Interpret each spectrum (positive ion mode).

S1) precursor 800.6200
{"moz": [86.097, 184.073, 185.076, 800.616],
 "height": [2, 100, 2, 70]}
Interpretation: The ion is C45H87NO8P+. Class: Glycerophospholipids. Confidence 0.98.
Peak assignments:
184.073: C5H15NO4P+
800.616: C45H87NO8P+ (precursor)

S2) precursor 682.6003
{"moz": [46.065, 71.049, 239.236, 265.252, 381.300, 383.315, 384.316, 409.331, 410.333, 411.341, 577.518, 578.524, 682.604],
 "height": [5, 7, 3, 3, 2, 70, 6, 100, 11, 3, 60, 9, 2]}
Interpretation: The ion is C41H80NO6+. Confidence 0.99.
Peak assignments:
71.049: C4H7O+
383.315: C23H43O4+
409.331: C25H45O4+
577.518: C37H69O4+ loss of C4H11NO2
578.524: C40H68NO+ loss of CH12O5
682.604: C41H80NO6+ (precursor)

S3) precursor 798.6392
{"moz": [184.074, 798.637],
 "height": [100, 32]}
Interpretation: Ion C46H89NO7P+, likely [M+H]+ of C46H88NO7P; structure open. Confidence 1.00.
Peak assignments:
184.074: C5H15NO4P+
798.637: C46H89NO7P+ (precursor)

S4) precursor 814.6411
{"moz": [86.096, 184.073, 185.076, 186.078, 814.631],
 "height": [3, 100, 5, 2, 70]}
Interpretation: Ion C46H89NO8P+, likely [M+H]+ of C46H88NO8P; structure open. Confidence 1.00.
Peak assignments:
184.073: C5H15NO4P+
814.631: C46H89NO8P+ (precursor)

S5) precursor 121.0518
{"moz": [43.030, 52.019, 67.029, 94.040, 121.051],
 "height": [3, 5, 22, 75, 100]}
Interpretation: Ion C5H5N4+, likely [M+H]+ of C5H4N4; structure open. Confidence 0.85.
Peak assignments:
52.019: C3H2N+ loss of C2H3N3
67.029: C3H3N2+ loss of C2H2N2
94.040: C4H4N3+ loss of HCN
121.051: C5H5N4+ (precursor)
Candidates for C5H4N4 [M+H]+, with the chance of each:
Purine, c1ncc2nc[nH]c2n1 0.21
other 0.79

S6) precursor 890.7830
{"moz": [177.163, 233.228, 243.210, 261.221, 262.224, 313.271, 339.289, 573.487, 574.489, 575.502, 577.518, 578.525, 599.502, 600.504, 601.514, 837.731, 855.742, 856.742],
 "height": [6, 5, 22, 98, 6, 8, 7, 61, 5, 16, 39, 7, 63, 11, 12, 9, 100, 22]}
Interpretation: The ion is C55H104NO7+. Class: Glycerolipids. Confidence 0.98.
Peak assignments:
177.163: C13H21+
233.228: C17H29+
243.210: C18H27+
261.221: C18H29O+
313.271: C19H37O3+
339.289: C21H39O3+
573.487: C37H65O4+
575.502: C37H67O4+
577.518: C37H69O4+
601.514: C39H69O4+
837.731: C55H97O5+ loss of 2 H2O + NH3
855.742: C55H99O6+ loss of H2O + NH3
856.742: C54H98NO6+ loss of CH6O

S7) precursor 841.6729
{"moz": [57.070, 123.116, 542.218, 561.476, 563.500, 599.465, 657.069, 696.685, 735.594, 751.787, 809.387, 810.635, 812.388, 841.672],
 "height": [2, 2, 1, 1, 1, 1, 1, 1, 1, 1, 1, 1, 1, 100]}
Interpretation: Tentative composition C51H94KO6+.
Peak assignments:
57.070: C4H9+
123.116: C9H15+
561.476: C38H66K+
599.465: C33H68KO6+
735.594: C43H84KO6+ loss of C8H10
841.672: C51H94KO6+ (precursor)

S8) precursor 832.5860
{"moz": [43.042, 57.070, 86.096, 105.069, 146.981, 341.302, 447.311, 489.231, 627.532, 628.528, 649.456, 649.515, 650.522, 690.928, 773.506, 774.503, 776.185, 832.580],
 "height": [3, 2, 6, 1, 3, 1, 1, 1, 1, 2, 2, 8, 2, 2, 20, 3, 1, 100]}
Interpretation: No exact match. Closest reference: PC 36:4 ([M+Na]+ 804.5514), shifted by +28.0313 (+C2H4). That gives C46H84NO8P ([M+Na]+). Treat the relationship as a lead only. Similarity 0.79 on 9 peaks.
Peak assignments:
86.096: C5H12N+
146.981: C2H5NaO4P+
832.580: C46H84NNaO8P+ (precursor)

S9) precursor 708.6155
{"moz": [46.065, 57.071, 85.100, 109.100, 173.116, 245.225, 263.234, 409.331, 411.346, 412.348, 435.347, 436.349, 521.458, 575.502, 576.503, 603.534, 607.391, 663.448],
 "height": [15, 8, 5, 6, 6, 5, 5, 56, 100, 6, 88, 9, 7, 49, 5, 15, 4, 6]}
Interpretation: The ion is C43H82NO6+. Confidence 1.00.
Peak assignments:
57.071: C4H9+
85.100: C6H13+
109.100: C8H13+
173.116: C9H17O3+
245.225: C18H29+
263.234: C18H31O+
409.331: C25H45O4+
411.346: C25H47O4+
435.347: C27H47O4+
521.458: C33H61O4+ loss of C10H21NO2
575.502: C37H67O4+ loss of C6H15NO2
603.534: C39H71O4+ loss of C4H11NO2

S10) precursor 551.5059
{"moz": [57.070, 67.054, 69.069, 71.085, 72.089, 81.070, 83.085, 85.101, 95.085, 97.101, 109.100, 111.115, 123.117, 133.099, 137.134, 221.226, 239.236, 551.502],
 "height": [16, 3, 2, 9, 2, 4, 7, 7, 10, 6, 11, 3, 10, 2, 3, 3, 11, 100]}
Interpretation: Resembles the [M+H-H2O]+ spectrum of DG 34:1 (m/z 577.5190); the precursor differs by -C2H2. Ion formula C35H67O4+. The link is tentative.
Peak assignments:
57.070: C4H9+
67.054: C5H7+
69.069: C5H9+
71.085: C5H11+
81.070: C6H9+
83.085: C6H11+
85.101: C6H13+
95.085: C7H11+
97.101: C7H13+
109.100: C8H13+
111.115: C8H15+
123.117: C9H15+
137.134: C10H17+
221.226: C16H29+
239.236: C16H31O+
551.502: C35H67O4+ (precursor)

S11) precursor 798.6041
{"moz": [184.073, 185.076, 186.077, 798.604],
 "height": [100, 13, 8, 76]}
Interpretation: The ion is C45H85NO8P+. Class: Glycerophospholipids. Confidence 0.96.
Peak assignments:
184.073: C5H15NO4P+
798.604: C45H85NO8P+ (precursor)

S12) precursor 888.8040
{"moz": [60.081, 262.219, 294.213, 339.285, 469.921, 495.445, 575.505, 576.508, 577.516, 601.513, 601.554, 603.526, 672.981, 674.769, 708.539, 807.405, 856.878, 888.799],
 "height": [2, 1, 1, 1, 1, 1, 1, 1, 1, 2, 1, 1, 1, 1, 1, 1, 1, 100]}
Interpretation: The ion is C56H106NO6+. Confidence 0.93.
Peak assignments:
575.505: C37H67O4+
577.516: C37H69O4+
601.513: C39H69O4+
601.554: C40H73O3+
888.799: C56H106NO6+ (precursor)

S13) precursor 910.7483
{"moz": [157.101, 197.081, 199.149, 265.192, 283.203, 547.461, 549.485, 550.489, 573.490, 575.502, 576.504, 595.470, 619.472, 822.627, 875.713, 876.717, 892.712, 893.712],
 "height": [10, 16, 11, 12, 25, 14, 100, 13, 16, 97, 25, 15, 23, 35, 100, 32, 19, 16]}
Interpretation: The ion is C55H101NNaO7+. This ion alone may not settle the call. Confidence 0.95.
Peak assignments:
157.101: C12H13+
197.081: C10H13O4+
199.149: C15H19+
595.470: C37H64NaO4+
893.712: C55H98NaO7+ loss of NH3

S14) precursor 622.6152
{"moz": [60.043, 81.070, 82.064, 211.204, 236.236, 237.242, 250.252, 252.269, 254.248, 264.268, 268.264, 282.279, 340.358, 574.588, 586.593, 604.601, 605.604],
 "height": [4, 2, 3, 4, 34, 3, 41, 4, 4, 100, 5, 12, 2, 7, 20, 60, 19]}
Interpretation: [M+H]+ of Cer 40:1;O2, C40H79NO3 (rule-based lipid annotation).
Peak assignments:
236.236: C16H30N+
250.252: C17H32N+
254.248: C16H32NO+
264.268: C18H34N+
268.264: C17H34NO+
282.279: C18H36NO+
574.588: C39H76NO+ loss of CH4O2
586.593: C40H76NO+ loss of 2 H2O
604.601: C40H78NO2+ loss of H2O

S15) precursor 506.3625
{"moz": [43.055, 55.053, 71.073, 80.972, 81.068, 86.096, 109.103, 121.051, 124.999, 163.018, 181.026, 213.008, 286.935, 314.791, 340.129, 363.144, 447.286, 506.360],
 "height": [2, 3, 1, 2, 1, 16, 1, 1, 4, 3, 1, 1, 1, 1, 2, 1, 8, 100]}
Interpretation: The ion is C26H53NO6P+. Confidence 1.00.
Peak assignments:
43.055: C3H7+
55.053: C4H7+
80.972: H2O3P+
86.096: C5H12N+
124.999: C2H6O4P+
181.026: C5H10O5P+
447.286: C23H44O6P+ loss of C3H9N
506.360: C26H53NO6P+ (precursor)

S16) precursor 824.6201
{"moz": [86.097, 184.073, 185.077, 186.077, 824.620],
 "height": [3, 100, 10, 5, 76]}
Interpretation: The ion is C47H87NO8P+. Confidence 1.00.
Peak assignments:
184.073: C5H15NO4P+
824.620: C47H87NO8P+ (precursor)

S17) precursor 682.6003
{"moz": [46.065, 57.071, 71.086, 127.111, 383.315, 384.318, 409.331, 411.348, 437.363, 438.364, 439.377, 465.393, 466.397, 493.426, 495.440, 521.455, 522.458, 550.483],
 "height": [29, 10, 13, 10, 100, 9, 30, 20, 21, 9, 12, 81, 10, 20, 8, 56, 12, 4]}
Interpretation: The ion is C41H80NO6+. Confidence 0.99.
Peak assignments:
57.071: C4H9+
71.086: C5H11+
127.111: C8H15O+
383.315: C23H43O4+
409.331: C25H45O4+
411.348: C25H47O4+
437.363: C27H49O4+
439.377: C27H51O4+
465.393: C29H53O4+
493.426: C31H57O4+ loss of C10H23NO2
495.440: C31H59O4+ loss of C10H21NO2
521.455: C33H61O4+ loss of C8H19NO2
550.483: C34H64NO4+ loss of C7H16O2

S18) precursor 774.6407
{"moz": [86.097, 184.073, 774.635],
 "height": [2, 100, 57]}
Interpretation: [M+H]+ of PC O-36:1, C44H88NO7P (rule-based lipid annotation). Sum composition; the individual chains are not resolved.
Peak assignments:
184.073: C5H15NO4P+
774.635: C44H89NO7P+ (precursor)

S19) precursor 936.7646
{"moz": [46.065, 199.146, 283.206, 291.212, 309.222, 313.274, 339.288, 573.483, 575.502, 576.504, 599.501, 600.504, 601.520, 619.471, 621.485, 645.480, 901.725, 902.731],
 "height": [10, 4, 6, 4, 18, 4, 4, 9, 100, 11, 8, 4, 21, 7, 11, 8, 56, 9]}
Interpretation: The ion is C57H103NNaO7+. This ion alone may not settle the call. Confidence 0.94.
Peak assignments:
46.065: C2H8N+
283.206: C20H27O+
291.212: C22H27+
309.222: C22H29O+
313.274: C19H37O3+
619.471: C39H64NaO4+
621.485: C39H66NaO4+

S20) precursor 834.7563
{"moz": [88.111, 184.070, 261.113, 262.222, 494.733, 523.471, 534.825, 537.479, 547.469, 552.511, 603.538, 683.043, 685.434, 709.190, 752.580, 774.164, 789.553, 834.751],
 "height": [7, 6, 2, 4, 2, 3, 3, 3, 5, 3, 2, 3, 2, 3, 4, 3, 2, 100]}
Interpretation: Level 4: C52H100NO6+.
Peak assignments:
88.111: C5H14N+
261.113: C15H17O4+
523.471: C33H63O4+
547.469: C35H63O4+
603.538: C39H71O4+
834.751: C52H100NO6+ (precursor)

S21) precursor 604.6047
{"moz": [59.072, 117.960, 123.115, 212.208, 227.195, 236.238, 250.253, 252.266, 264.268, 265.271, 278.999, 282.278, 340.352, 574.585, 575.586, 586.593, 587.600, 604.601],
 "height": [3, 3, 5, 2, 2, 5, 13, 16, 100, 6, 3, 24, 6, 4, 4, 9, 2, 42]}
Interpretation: The ion is C40H78NO2+. Confidence 1.00.
Peak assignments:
236.238: C16H30N+
250.253: C17H32N+
252.266: C17H34N+
264.268: C18H34N+
282.278: C18H36NO+
586.593: C40H76NO+ loss of H2O
604.601: C40H78NO2+ (precursor)

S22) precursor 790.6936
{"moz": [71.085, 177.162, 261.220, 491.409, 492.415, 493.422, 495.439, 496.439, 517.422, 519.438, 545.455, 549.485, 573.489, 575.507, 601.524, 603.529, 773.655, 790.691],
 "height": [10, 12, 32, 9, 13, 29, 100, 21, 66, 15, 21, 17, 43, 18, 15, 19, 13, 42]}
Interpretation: The ion is C49H92NO6+. Confidence 1.00.
Peak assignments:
71.085: C5H11+
177.162: C13H21+
261.220: C18H29O+
491.409: C31H55O4+
493.422: C31H57O4+
495.439: C31H59O4+
517.422: C33H57O4+
519.438: C33H59O4+
545.455: C35H61O4+
549.485: C35H65O4+
573.489: C37H65O4+
575.507: C37H67O4+
601.524: C39H69O4+ loss of C10H23NO2
603.529: C39H71O4+ loss of C10H21NO2
790.691: C49H92NO6+ (precursor)

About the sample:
Organism or sample type: Homo sapiens
Mass spectrometer: 6545 Q-TOF LC/MS
Study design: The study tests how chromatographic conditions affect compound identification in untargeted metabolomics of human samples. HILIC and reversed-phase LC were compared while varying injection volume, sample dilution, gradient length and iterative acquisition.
Dose: 25 uL injection
Project: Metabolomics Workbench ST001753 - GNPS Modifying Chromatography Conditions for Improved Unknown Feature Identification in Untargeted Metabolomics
